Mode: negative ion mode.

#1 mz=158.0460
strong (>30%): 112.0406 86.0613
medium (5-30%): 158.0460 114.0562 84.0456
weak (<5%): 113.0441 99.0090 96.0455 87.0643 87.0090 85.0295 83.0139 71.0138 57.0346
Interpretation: Composition C6H8NO4-; not identified further. (p = 1.00). CE 27.5.
Assigned peaks: m/z 57.0346 C3H5O-; m/z 84.0456 C4H6NO- (C2H2O3 lost); m/z 86.0613 C4H8NO- (C2O3 lost); m/z 112.0406 C5H6NO2- (CH2O2 lost); m/z 114.0562 C5H8NO2- (CO2 lost); m/z 158.0460 precursor

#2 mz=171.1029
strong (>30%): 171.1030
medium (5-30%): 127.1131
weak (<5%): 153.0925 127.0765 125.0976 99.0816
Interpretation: Composition C9H15O3-; not identified further. (p = 1.00). CE 27.5.
Assigned peaks: m/z 99.0816 C6H11O- (C3H4O2 lost); m/z 125.0976 C8H13O- (CH2O2 lost); m/z 127.0765 C7H11O2- (C2H4O lost); m/z 127.1131 C8H15O- (CO2 lost); m/z 153.0925 C9H13O2- (H2O lost); m/z 171.1030 precursor

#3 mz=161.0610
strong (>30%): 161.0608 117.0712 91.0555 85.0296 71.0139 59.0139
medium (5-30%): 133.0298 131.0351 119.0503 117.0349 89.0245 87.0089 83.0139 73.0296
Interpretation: Composition C10H9O2-; not identified further. (p = 1.00). CE 27.5.
Assigned peaks: m/z 59.0139 C2H3O2-; m/z 71.0139 C3H3O2- (C7H6 lost); m/z 73.0296 C3H5O2- (C7H4 lost); m/z 83.0139 C4H3O2- (C6H6 lost); m/z 85.0296 C4H5O2- (C6H4 lost); m/z 91.0555 C7H7- (C3H2O2 lost); m/z 117.0349 C8H5O- (C2H4O lost); m/z 117.0712 C9H9- (CO2 lost); m/z 119.0503 C8H7O- (C2H2O lost); m/z 133.0298 C8H5O2- (C2H4 lost); m/z 161.0608 precursor

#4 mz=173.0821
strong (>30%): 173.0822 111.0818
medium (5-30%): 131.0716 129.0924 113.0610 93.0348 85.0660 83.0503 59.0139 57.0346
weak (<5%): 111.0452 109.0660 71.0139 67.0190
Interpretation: Likely formula C8H14O4 ([M-H]-, ion C8H13O4-). (p = 0.99). CE 27.5.
Assigned peaks: m/z 57.0346 C3H5O-; m/z 59.0139 C2H3O2-; m/z 67.0190 C4H3O-; m/z 83.0503 C5H7O- (C3H6O3 lost); m/z 85.0660 C5H9O- (C3H4O3 lost); m/z 93.0348 C6H5O- (C2H8O3 lost); m/z 111.0818 C7H11O- (CH2O3 lost); m/z 113.0610 C6H9O2- (C2H4O2 lost); m/z 129.0924 C7H13O2- (CO2 lost); m/z 131.0716 C6H11O3- (C2H2O lost); m/z 173.0822 precursor

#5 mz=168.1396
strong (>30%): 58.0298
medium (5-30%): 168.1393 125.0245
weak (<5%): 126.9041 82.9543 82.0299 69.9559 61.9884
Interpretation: Likely formula C10H19NO ([M-H]-, ion C10H18NO-). (p = 0.97). CE 27.5.
Assigned peaks: m/z 58.0298 C2H4NO-; m/z 168.1393 precursor

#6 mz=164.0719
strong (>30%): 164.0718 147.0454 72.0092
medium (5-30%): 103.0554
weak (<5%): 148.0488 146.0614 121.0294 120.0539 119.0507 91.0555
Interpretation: Best structure, with high confidence: Phenylalanine, NC(Cc1ccccc1)C(=O)O (C9H11NO2, [M-H]-). (p = 0.97). CE 27.5.
Possible structures for C9H11NO2 [M-H]- (probability): 0.97 Phenylalanine, NC(Cc1ccccc1)C(=O)O; 0.03 none of these
Assigned peaks: m/z 72.0092 C2H2NO2- (C7H8 lost); m/z 103.0554 C8H7- (CH3NO2 lost); m/z 147.0454 C9H7O2- (NH3 lost); m/z 164.0718 precursor

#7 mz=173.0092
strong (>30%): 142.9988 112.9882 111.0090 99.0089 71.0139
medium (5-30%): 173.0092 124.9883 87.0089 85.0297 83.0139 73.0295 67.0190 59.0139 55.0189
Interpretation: Putatively Dehydroascorbic acid (C6H6O6, [M-H]-): O=C1OC(C(O)CO)C(=O)C1=O. CE 27.5.
Assigned peaks: m/z 55.0189 C3H3O-; m/z 59.0139 C2H3O2- acetate or sugar cross-ring ion; m/z 67.0190 C4H3O-; m/z 71.0139 C3H3O2-; m/z 73.0295 C3H5O2- (C3O4 lost); m/z 83.0139 C4H3O2- (C2H2O4 lost); m/z 85.0297 C4H5O2- (C2O4 lost); m/z 87.0089 C3H3O3- (C3H2O3 lost); m/z 99.0089 C4H3O3- (C2H2O3 lost); m/z 111.0090 C5H3O3- (CH2O3 lost); m/z 112.9882 C4HO4- from *C1OC(=O)C(=O)C1=O; m/z 142.9988 C5H3O5- (CH2O lost); m/z 173.0092 precursor

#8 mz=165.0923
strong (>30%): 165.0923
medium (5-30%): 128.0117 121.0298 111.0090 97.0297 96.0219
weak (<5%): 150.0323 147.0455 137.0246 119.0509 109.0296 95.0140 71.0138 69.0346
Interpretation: Likely formula C10H14O2 ([M-H]-, ion C10H13O2-). (p = 0.98). CE 27.5.
Assigned peaks: m/z 69.0346 C4H5O- (C6H8O lost); m/z 71.0138 C3H3O2- (C7H10 lost); m/z 95.0140 C5H3O2- (C5H10 lost); m/z 96.0219 C5H4O2-•; m/z 97.0297 C5H5O2- (C5H8 lost); m/z 109.0296 C6H5O2- (C4H8 lost); m/z 119.0509 C8H7O- (C2H6O lost); m/z 121.0298 C7H5O2- (C3H8 lost); m/z 165.0923 precursor

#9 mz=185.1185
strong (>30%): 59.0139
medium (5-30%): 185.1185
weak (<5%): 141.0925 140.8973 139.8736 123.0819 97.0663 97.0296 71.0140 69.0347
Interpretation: Composition C10H17O3-; not identified further. (p = 0.99). CE 27.5.
Assigned peaks: m/z 59.0139 C2H3O2-; m/z 185.1185 precursor

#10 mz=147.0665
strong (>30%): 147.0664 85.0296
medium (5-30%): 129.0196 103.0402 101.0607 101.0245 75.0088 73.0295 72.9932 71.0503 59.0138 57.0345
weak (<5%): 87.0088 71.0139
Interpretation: Composition C6H11O4-; not identified further. (p = 1.00). CE 27.5.
Assigned peaks: m/z 57.0345 C3H5O- (C3H6O3 lost); m/z 59.0138 C2H3O2- (C4H8O2 lost); m/z 71.0503 C4H7O- (C2H4O3 lost); m/z 72.9932 C2HO3- (C4H10O lost); m/z 73.0295 C3H5O2- (C3H6O2 lost); m/z 75.0088 C2H3O3- (C4H8O lost); m/z 85.0296 C4H5O2- (C2H6O2 lost); m/z 87.0088 C3H3O3- (C3H8O lost); m/z 101.0245 C4H5O3- (C2H6O lost); m/z 101.0607 C5H9O2- (CH2O2 lost); m/z 103.0402 C4H7O3- (C2H4O lost); m/z 147.0664 precursor

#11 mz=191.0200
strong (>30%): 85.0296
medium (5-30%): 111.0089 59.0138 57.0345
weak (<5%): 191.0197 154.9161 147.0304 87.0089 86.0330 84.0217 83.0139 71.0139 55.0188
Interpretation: Likely formula C6H8O7 ([M-H]-, ion C6H7O7-). (p = 0.95). CE 27.5.
Possible structures for C6H8O7 [M-H]- (probability): 0.21 Citric acid, O=C(O)CC(O)(CC(=O)O)C(=O)O; 0.21 galactaro-1,5-lactone, O=C1OC(C(=O)O)C(O)C(O)C1O; 0.18 Glucaro-1,4-lactone, O=C1OC(C(O)C(=O)O)C(O)C1O; 0.07 2,3,4,5-tetrahydroxy-6-oxohex-2-enoic acid, O=CC(O)C(O)C(O)=C(O)C(=O)O; 0.33 none of these
Assigned peaks: m/z 57.0345 C3H5O-; m/z 59.0138 C2H3O2-; m/z 85.0296 C4H5O2-; m/z 111.0089 C5H3O3- (CH4O4 lost); m/z 191.0197 precursor

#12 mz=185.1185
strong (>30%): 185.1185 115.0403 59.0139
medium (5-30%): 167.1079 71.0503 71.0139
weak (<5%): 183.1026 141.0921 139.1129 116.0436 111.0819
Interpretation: Composition C10H17O3-; not identified further. (p = 1.00). CE 27.5.
Assigned peaks: m/z 59.0139 C2H3O2-; m/z 71.0139 C3H3O2-; m/z 71.0503 C4H7O-; m/z 115.0403 C5H7O3- (C5H10 lost); m/z 167.1079 C10H15O2- (H2O lost); m/z 185.1185 precursor

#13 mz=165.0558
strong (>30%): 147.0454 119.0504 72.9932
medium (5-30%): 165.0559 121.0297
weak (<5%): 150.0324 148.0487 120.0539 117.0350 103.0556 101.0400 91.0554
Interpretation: Putatively 3-phenyllactic acid (C9H10O3, [M-H]-): c1ccc(CC(O)C(=O)O)cc1 Alternative with the same formula: Tropic acid (O=C(O)C(CO)c1ccccc1). CE 27.5.
Assigned peaks: m/z 72.9932 C2HO3- (C7H8 lost); m/z 91.0554 C7H7- (C2H2O3 lost); m/z 103.0556 C8H7- (CH2O3 lost); m/z 119.0504 C8H7O- (CH2O2 lost); m/z 147.0454 C9H7O2- (H2O lost); m/z 165.0559 precursor

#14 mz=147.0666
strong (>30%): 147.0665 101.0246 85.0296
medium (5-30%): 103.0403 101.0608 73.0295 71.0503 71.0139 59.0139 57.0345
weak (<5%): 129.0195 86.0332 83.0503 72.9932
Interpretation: Composition C6H11O4-; not identified further. (p = 1.00). CE 27.5.
Assigned peaks: m/z 57.0345 C3H5O- (C3H6O3 lost); m/z 59.0139 C2H3O2- (C4H8O2 lost); m/z 71.0139 C3H3O2- (C3H8O2 lost); m/z 71.0503 C4H7O- (C2H4O3 lost); m/z 73.0295 C3H5O2- (C3H6O2 lost); m/z 85.0296 C4H5O2- (C2H6O2 lost); m/z 101.0246 C4H5O3- (C2H6O lost); m/z 101.0608 C5H9O2- (CH2O2 lost); m/z 103.0403 C4H7O3- (C2H4O lost); m/z 147.0665 precursor

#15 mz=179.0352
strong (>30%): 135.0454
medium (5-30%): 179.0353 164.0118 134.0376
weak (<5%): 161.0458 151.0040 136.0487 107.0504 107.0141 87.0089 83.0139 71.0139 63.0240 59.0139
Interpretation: Composition C9H7O4-; not identified further. Class: Cinnamic acids and derivatives. (p = 1.00). CE 27.5.
Assigned peaks: m/z 87.0089 C3H3O3- (C6H4O lost); m/z 135.0454 C8H7O2- (CO2 lost); m/z 179.0353 precursor

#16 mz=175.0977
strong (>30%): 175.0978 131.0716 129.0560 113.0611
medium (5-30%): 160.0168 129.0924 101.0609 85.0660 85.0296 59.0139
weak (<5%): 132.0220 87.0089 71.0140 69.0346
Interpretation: Composition C8H15O4-; not identified further. (p = 1.00). CE 27.5.
Assigned peaks: m/z 59.0139 C2H3O2-; m/z 69.0346 C4H5O-; m/z 71.0140 C3H3O2-; m/z 85.0296 C4H5O2- (C4H10O2 lost); m/z 85.0660 C5H9O- (C3H6O3 lost); m/z 87.0089 C3H3O3- (C5H12O lost); m/z 101.0609 C5H9O2- (C3H6O2 lost); m/z 113.0611 C6H9O2- (C2H6O2 lost); m/z 129.0560 C6H9O3- (C2H6O lost); m/z 129.0924 C7H13O2- (CH2O2 lost); m/z 131.0716 C6H11O3- (C2H4O lost); m/z 175.0978 precursor

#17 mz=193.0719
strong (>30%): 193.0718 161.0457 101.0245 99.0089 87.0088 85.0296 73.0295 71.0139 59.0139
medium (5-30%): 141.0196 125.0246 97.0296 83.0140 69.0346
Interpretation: Level 3: C7H14O6 | [M-H]- | Quebrachitol or isomer | COC1C(O)C(O)C(O)C(O)C1O. CE 27.5.
Assigned peaks: m/z 59.0139 C2H3O2-; m/z 69.0346 C4H5O-; m/z 71.0139 C3H3O2-; m/z 73.0295 C3H5O2-; m/z 83.0140 C4H3O2-; m/z 85.0296 C4H5O2-; m/z 87.0088 C3H3O3-; m/z 97.0296 C5H5O2- (C2H8O4 lost); m/z 99.0089 C4H3O3- (C3H10O3 lost); m/z 101.0245 C4H5O3- (C3H8O3 lost); m/z 125.0246 C6H5O3- (CH8O3 lost); m/z 141.0196 C6H5O4- (CH8O2 lost); m/z 161.0457 C6H9O5- (CH4O lost); m/z 193.0718 precursor

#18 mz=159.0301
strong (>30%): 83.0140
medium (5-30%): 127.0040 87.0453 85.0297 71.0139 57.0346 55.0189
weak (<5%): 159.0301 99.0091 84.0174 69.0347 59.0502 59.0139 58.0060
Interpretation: Likely formula C6H8O5 ([M-H]-, ion C6H7O5-). (p = 0.98). CE 27.5.
Assigned peaks: m/z 55.0189 C3H3O-; m/z 57.0346 C3H5O-; m/z 71.0139 C3H3O2- (C3H4O3 lost); m/z 83.0140 C4H3O2- (C2H4O3 lost); m/z 85.0297 C4H5O2- (C2H2O3 lost); m/z 87.0453 C4H7O2- (C2O3 lost); m/z 99.0091 C4H3O3- (C2H4O2 lost); m/z 127.0040 C5H3O4- (CH4O lost); m/z 159.0301 precursor

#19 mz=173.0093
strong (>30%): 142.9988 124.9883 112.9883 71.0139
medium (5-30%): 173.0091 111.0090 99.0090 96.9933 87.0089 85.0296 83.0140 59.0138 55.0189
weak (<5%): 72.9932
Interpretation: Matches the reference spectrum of Dehydroascorbic acid. Formula C6H6O6, ion [M-H]-, structure O=C1OC(C(O)CO)C(=O)C1=O. Stereochemistry is not determined. CE 27.5.
Assigned peaks: m/z 55.0189 C3H3O-; m/z 59.0138 C2H3O2- acetate or sugar cross-ring ion; m/z 71.0139 C3H3O2-; m/z 72.9932 C2HO3-; m/z 83.0140 C4H3O2- (C2H2O4 lost); m/z 85.0296 C4H5O2- (C2O4 lost); m/z 87.0089 C3H3O3- (C3H2O3 lost); m/z 96.9933 C4HO3- (C2H4O3 lost); m/z 99.0090 C4H3O3- (C2H2O3 lost); m/z 111.0090 C5H3O3- (CH2O3 lost); m/z 112.9883 C4HO4- from *C1OC(=O)C(=O)C1=O; m/z 142.9988 C5H3O5- (CH2O lost); m/z 173.0091 precursor

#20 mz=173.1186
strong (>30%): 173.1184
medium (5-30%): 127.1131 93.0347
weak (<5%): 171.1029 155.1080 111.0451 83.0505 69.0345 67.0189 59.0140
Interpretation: Composition C9H17O3-; not identified further. (p = 1.00). CE 27.5.
Assigned peaks: m/z 59.0140 C2H3O2-; m/z 67.0189 C4H3O-; m/z 69.0345 C4H5O-; m/z 83.0505 C5H7O- (C4H10O2 lost); m/z 93.0347 C6H5O- (C3H12O2 lost); m/z 111.0451 C6H7O2- (C3H10O lost); m/z 127.1131 C8H15O- (CH2O2 lost); m/z 155.1080 C9H15O2- (H2O lost); m/z 173.1184 precursor

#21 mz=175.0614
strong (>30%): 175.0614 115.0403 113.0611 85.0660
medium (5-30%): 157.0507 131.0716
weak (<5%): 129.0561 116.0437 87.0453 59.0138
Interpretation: [M-H]- of 2-Isopropylmalic acid (C7H12O5); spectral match. CC(C)C(O)(CC(=O)O)C(=O)O. CE 27.5.
Assigned peaks: m/z 59.0138 C2H3O2- acetate or sugar cross-ring ion; m/z 85.0660 C5H9O- (C2H2O4 lost); m/z 87.0453 C4H7O2- (C3H4O3 lost); m/z 113.0611 C6H9O2- (CH2O3 lost); m/z 115.0403 C5H7O3- from *C(O)(C(=O)O)C(C)C; m/z 129.0561 C6H9O3- (CH2O2 lost); m/z 131.0716 C6H11O3- (CO2 lost); m/z 157.0507 C7H9O4- (H2O lost); m/z 175.0614 precursor

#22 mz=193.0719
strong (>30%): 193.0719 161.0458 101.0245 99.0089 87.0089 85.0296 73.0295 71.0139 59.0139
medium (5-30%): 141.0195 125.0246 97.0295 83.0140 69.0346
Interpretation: [M-H]- of C7H14O6. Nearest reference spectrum Quebrachitol, COC1C(O)C(O)C(O)C(O)C1O; the fit is partial, so an isomer is as likely. CE 27.5.
Assigned peaks: m/z 59.0139 C2H3O2-; m/z 69.0346 C4H5O-; m/z 71.0139 C3H3O2-; m/z 73.0295 C3H5O2-; m/z 83.0140 C4H3O2-; m/z 85.0296 C4H5O2-; m/z 87.0089 C3H3O3-; m/z 97.0295 C5H5O2- (C2H8O4 lost); m/z 99.0089 C4H3O3- (C3H10O3 lost); m/z 101.0245 C4H5O3- (C3H8O3 lost); m/z 125.0246 C6H5O3- (CH8O3 lost); m/z 141.0195 C6H5O4- (CH8O2 lost); m/z 161.0458 C6H9O5- (CH4O lost); m/z 193.0719 precursor

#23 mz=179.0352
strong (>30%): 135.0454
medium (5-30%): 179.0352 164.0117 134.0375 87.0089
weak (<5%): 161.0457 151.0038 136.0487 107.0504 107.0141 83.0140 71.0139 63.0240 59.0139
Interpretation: Composition C9H7O4-; not identified further. Class: Cinnamic acids and derivatives. (p = 1.00). CE 27.5.
Assigned peaks: m/z 87.0089 C3H3O3- (C6H4O lost); m/z 135.0454 C8H7O2- (CO2 lost); m/z 179.0352 precursor

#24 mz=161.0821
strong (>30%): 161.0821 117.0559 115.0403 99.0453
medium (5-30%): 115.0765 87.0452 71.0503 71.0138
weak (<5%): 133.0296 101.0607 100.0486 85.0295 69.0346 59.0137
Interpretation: Composition C7H13O4-; not identified further. (p = 1.00). CE 27.5.
Assigned peaks: m/z 71.0138 C3H3O2- (C4H10O2 lost); m/z 71.0503 C4H7O- (C3H6O3 lost); m/z 87.0452 C4H7O2- (C3H6O2 lost); m/z 99.0453 C5H7O2- (C2H6O2 lost); m/z 115.0403 C5H7O3- (C2H6O lost); m/z 115.0765 C6H11O2- (CH2O2 lost); m/z 117.0559 C5H9O3- (C2H4O lost); m/z 161.0821 precursor

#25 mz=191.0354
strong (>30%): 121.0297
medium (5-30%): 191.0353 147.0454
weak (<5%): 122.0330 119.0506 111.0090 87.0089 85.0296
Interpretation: Likely formula C10H8O4 ([M-H]-, ion C10H7O4-). (p = 0.96). CE 27.5.
Assigned peaks: m/z 121.0297 C7H5O2- (C3H2O2 lost); m/z 147.0454 C9H7O2- (CO2 lost); m/z 191.0353 precursor

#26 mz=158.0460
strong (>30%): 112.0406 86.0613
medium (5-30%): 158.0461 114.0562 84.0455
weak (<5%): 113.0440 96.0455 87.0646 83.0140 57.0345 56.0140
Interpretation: Composition C6H8NO4-; not identified further. (p = 1.00). CE 27.5.
Assigned peaks: m/z 84.0455 C4H6NO- (C2H2O3 lost); m/z 86.0613 C4H8NO- (C2O3 lost); m/z 112.0406 C5H6NO2- (CH2O2 lost); m/z 114.0562 C5H8NO2- (CO2 lost); m/z 158.0461 precursor

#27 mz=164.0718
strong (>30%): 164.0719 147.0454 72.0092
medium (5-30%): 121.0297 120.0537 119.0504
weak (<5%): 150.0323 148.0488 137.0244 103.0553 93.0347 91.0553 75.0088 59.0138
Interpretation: [M-H]- of Phenylalanine (C9H11NO2); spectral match. c1ccccc1CC(N)C(=O)O. CE 27.5.
Assigned peaks: m/z 72.0092 C2H2NO2- (C7H8 lost); m/z 119.0504 C8H7O- (CH3NO lost); m/z 121.0297 C7H5O2- (C2H5N lost); m/z 147.0454 C9H7O2- (NH3 lost); m/z 164.0719 precursor

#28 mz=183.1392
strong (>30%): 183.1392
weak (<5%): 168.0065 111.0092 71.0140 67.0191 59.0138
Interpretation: Composition C11H19O2-; not identified further. (p = 0.99). CE 27.5.
Assigned peaks: m/z 59.0138 C2H3O2-; m/z 67.0191 C4H3O-; m/z 71.0140 C3H3O2-; m/z 183.1392 precursor

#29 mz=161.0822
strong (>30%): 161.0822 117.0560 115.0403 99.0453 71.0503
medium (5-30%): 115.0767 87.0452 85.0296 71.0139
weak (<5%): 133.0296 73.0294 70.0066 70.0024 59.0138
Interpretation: Composition C7H13O4-; not identified further. (p = 1.00). CE 27.5.
Assigned peaks: m/z 59.0138 C2H3O2-; m/z 71.0139 C3H3O2- (C4H10O2 lost); m/z 71.0503 C4H7O- (C3H6O3 lost); m/z 85.0296 C4H5O2- (C3H8O2 lost); m/z 87.0452 C4H7O2- (C3H6O2 lost); m/z 99.0453 C5H7O2- (C2H6O2 lost); m/z 115.0403 C5H7O3- (C2H6O lost); m/z 115.0767 C6H11O2- (CH2O2 lost); m/z 117.0560 C5H9O3- (C2H4O lost); m/z 161.0822 precursor

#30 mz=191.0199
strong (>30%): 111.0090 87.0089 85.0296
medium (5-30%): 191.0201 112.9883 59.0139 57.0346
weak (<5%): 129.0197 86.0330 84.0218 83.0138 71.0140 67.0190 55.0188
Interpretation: Likely formula C6H8O7 ([M-H]-, ion C6H7O7-). (p = 0.98). CE 27.5.
Possible structures for C6H8O7 [M-H]- (probability): 0.21 Citric acid, O=C(O)CC(O)(CC(=O)O)C(=O)O; 0.21 galactaro-1,5-lactone, O=C1OC(C(=O)O)C(O)C(O)C1O; 0.18 Glucaro-1,4-lactone, O=C1OC(C(O)C(=O)O)C(O)C1O; 0.07 2,3,4,5-tetrahydroxy-6-oxohex-2-enoic acid, O=CC(O)C(O)C(O)=C(O)C(=O)O; 0.33 none of these
Assigned peaks: m/z 57.0346 C3H5O-; m/z 59.0139 C2H3O2-; m/z 85.0296 C4H5O2-; m/z 87.0089 C3H3O3-; m/z 111.0090 C5H3O3- (CH4O4 lost); m/z 112.9883 C4HO4- (C2H6O3 lost); m/z 191.0201 precursor

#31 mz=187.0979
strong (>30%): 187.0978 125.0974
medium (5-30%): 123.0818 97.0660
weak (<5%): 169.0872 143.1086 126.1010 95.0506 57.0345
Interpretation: Putatively Azelaic acid (C9H16O4, [M-H]-): C(CCCCCC(=O)O)CC(=O)O Lipid shorthand: FA 9:1;O2. CE 27.5.
Assigned peaks: m/z 57.0345 C3H5O-; m/z 97.0660 C6H9O- (C3H6O3 lost); m/z 123.0818 C8H11O- (CH2O2 + H2O lost); m/z 125.0974 C8H13O- (CH2O3 lost); m/z 143.1086 C8H15O2- (CO2 lost); m/z 169.0872 C9H13O3- (H2O lost); m/z 187.0978 precursor

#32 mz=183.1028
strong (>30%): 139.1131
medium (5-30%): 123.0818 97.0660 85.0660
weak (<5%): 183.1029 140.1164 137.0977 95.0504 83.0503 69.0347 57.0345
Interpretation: Likely formula C10H16O3 ([M-H]-, ion C10H15O3-). (p = 0.98). CE 27.5.
Assigned peaks: m/z 83.0503 C5H7O-; m/z 85.0660 C5H9O- (C5H6O2 lost); m/z 97.0660 C6H9O- (C4H6O2 lost); m/z 123.0818 C8H11O- (C2H4O2 lost); m/z 139.1131 C9H15O- (CO2 lost); m/z 183.1029 precursor

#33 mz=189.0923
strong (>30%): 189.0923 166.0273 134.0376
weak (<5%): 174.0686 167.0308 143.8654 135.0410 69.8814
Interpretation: Likely formula C12H14O2 ([M-H]-, ion C12H13O2-). (p = 0.98). CE 27.5.
Possible structures for C12H14O2 [M-H]- (probability): 0.18 3-Dimethylallyl-4-hydroxybenzaldehyde, CC(C)=CCc1cc(C=O)ccc1O; 0.08 CC(C)=CCC1=C(C)C(=O)C=CC1=O; 0.74 none of these
Assigned peaks: m/z 134.0376 C8H6O2-•; m/z 189.0923 precursor

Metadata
Study organism: Rhynchosia volubilis
Mass spectrometer: Q Exactive
Project: Reference metabolome of Rhynchosia volubilis, several tissues, redundant spectra removed
